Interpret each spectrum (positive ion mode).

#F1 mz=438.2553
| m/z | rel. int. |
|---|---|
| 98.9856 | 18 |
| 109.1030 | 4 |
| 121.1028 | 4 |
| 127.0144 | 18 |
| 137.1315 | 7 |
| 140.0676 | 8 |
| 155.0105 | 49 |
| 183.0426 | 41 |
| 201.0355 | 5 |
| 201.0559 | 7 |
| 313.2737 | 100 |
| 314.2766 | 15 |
No annotation. Elutes at 479 s.

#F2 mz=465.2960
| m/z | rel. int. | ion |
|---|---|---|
| 98.9846 | 17 | H4O4P+ |
| 109.1016 | 5 | C8H13+ |
| 127.0157 | 20 | C2H8O4P+ |
| 135.1174 | 5 | C10H15+ |
| 155.0101 | 33 | C3H8O5P+ |
| 183.0417 | 50 | C5H12O5P+ |
| 188.0695 | 9 |  |
| 201.0521 | 12 | C5H14O6P+ |
| 339.2910 | 100 | C21H39O3+ |
| 340.2926 | 21 |  |
| 462.2656 | 4 |  |
C23H46O7P+; most likely C23H45O7P as [M+H]+. No structure assigned. Likely class: Glycerophospholipids. Elutes at 481 s.
Chance of each structure for C23H45O7P [M+H]+: CCCCCCCCC=CCCCCCCCC(=O)OCC(O)COP(=O)(O)OCC: 0.48 | CCCCCCCCC=CCCCCCCCC(=O)OCC(O)COP(=O)(OC)OC: 0.19 | not listed: 0.33

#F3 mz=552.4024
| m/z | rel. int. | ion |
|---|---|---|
| 104.1075 | 22 | C5H14NO+ |
| 184.0732 | 100 | C5H15NO4P+ |
| 185.0767 | 7 |  |
| 369.3350 | 5 |  |
| 534.3919 | 6 | C28H57NO6P+ |
| 552.4025 | 35 | precursor |
[M+H]+ of LPC 20:0, C28H58NO7P (rule-based lipid annotation). The spectrum gives chain length, not branching or attachment site. Elutes at 498 s.

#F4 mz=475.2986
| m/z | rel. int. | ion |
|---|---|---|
| 251.0465 | 92 | C12H12O4P+ |
| 252.0496 | 11 |  |
| 307.1090 | 95 | C16H20O4P+ |
| 308.1118 | 25 |  |
| 309.1191 | 5 |  |
| 363.1725 | 100 | C20H28O4P+ |
| 364.1756 | 23 |  |
| 419.2382 | 9 |  |
C28H44O4P+; most likely C28H43O4P as [M+H]+. No structure assigned. Likely class: Organic phosphoric acids and derivatives. Elutes at 500 s.
Chance of each structure for C28H43O4P [M+H]+: bis(2,4-ditert-butylphenyl) hydrogen phosphate, CC(C)(C)c1ccc(OP(=O)(O)Oc2ccc(C(C)(C)C)cc2C(C)(C)C)c(C(C)(C)C)c1: 0.30 | bis(2,6-ditert-butylphenyl) hydrogen phosphate, CC(C)(C)c1cccc(C(C)(C)C)c1OP(=O)(O)Oc1c(C(C)(C)C)cccc1C(C)(C)C: 0.07 | CC(C)(C)CC(C)(C)c1ccc(OP(=O)(O)Oc2ccc(C(C)(C)CC(C)(C)C)cc2)cc1: 0.04 | bis(3,5-ditert-butylphenyl) hydrogen phosphate, CC(C)(C)c1cc(OP(=O)(O)Oc2cc(C(C)(C)C)cc(C(C)(C)C)c2)cc(C(C)(C)C)c1: 0.03 | not listed: 0.56

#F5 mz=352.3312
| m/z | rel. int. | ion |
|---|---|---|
| 292.2999 | 100 | C20H38N+ |
| 293.2957 | 16 | C19H37N2+ |
| 352.3329 | 49 | precursor |
Composition C21H42N3O+; not identified further. Elutes at 504 s.

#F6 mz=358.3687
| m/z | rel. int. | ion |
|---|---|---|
| 88.0761 | 2 | C4H10NO+ |
| 106.0868 | 4 | C4H12NO2+ |
| 340.3250 | 2 |  |
| 340.3577 | 14 | C22H46NO+ |
| 341.3604 | 2 |  |
| 358.3686 | 100 | precursor |
Composition C22H48NO2+; not identified further. Elutes at 505 s.
Chance of each structure for C22H44O2 [M+NH4]+: behenic-acid, CCCCCCCCCCCCCCCCCCCCCC(=O)O: 0.30 | not listed: 0.70

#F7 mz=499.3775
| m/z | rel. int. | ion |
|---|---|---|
| 119.0864 | 6 | C9H11+ |
| 133.1011 | 8 | C10H13+ |
| 135.1183 | 8 |  |
| 147.1180 | 7 |  |
| 161.1317 | 7 | C12H17+ |
| 163.1471 | 7 |  |
| 167.1067 | 7 | C10H15O2+ |
| 189.1628 | 27 |  |
| 190.1677 | 7 |  |
| 191.1789 | 85 | C14H23+ |
| 192.1832 | 12 |  |
| 201.1618 | 6 |  |
| 203.1790 | 100 | C15H23+ |
| 204.1834 | 19 |  |
| 205.1937 | 10 |  |
| 221.1911 | 6 | C15H25O+ |
| 249.1838 | 25 |  |
| 439.3573 | 13 | C30H47O2+ |
Composition C32H51O4+; not identified further. Likely class: Prenol lipids. Elutes at 556 s.

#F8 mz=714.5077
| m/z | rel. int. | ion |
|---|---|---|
| 184.0736 | 14 | C5H15NO4P+ |
| 239.2360 | 5 |  |
| 261.2214 | 7 | C18H29O+ |
| 282.2787 | 7 | C18H36NO+ |
| 304.2637 | 38 | C20H34NO+ |
| 305.2665 | 8 |  |
| 313.2752 | 7 | C19H37O3+ |
| 317.2466 | 7 |  |
| 573.4872 | 100 | C37H65O4+ |
| 574.4903 | 41 |  |
| 575.4998 | 8 |  |
Composition C39H73NO8P+; not identified further. Likely class: Glycerophospholipids. Elutes at 571 s.

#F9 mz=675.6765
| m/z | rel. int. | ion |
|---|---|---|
| 97.1031 | 4 |  |
| 128.1075 | 4 | C7H14NO+ |
| 135.1161 | 5 | C10H15+ |
| 149.1323 | 4 | C11H17+ |
| 303.3044 | 12 | C22H39+ |
| 321.3148 | 24 | C22H41O+ |
| 322.3196 | 6 |  |
| 338.3416 | 100 | C22H44NO+ |
| 339.3447 | 25 |  |
Composition C44H87N2O2+; not identified further. Likely class: Fatty Acyls. Elutes at 586 s.

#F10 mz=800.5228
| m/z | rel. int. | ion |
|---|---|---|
| 146.9820 | 21 | C2H5NaO4P+ |
| 184.0730 | 100 |  |
| 185.0756 | 6 |  |
| 196.0726 | 4 |  |
| 595.4719 | 6 |  |
| 617.4534 | 21 |  |
| 618.4569 | 9 |  |
| 741.4470 | 16 | C41H67NaO8P+ |
| 742.4485 | 7 |  |
| 798.5643 | 10 |  |
| 800.5208 | 23 | precursor |
Composition C44H76NNaO8P+; not identified further. Likely class: Glycerophospholipids. Elutes at 593 s.

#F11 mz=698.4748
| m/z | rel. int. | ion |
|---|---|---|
| 121.1016 | 8 | C9H13+ |
| 135.1176 | 4 | C10H15+ |
| 184.0731 | 47 | C5H15NO4P+ |
| 304.2659 | 5 |  |
| 335.2576 | 19 | C21H35O3+ |
| 557.4559 | 100 | C36H61O4+ |
| 558.4597 | 41 |  |
| 559.4619 | 6 |  |
Composition C38H69NO8P+; not identified further. Likely class: Glycerophospholipids. Elutes at 595 s.

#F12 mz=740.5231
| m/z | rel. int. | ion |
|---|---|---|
| 184.0729 | 100 | C5H15NO4P+ |
| 185.0761 | 6 |  |
| 306.2786 | 86 | C20H36NO+ |
| 307.2827 | 18 |  |
| 308.2912 | 4 |  |
| 337.2733 | 41 | C21H37O3+ |
| 338.2760 | 10 |  |
| 737.5376 | 13 |  |
| 738.5366 | 4 |  |
| 740.5225 | 10 | precursor |
Composition C41H75NO8P+; not identified further. Elutes at 598 s.

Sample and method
Source given for the study: food metagenome
Mass spectrometer: maXis
Food type: Lima_beans_dry_cooked_NS_as_to_fat_added_in_cooking
Method: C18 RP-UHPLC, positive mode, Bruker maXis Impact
Material: baby lima beans
Setting: food
Extract: ethanol
Project: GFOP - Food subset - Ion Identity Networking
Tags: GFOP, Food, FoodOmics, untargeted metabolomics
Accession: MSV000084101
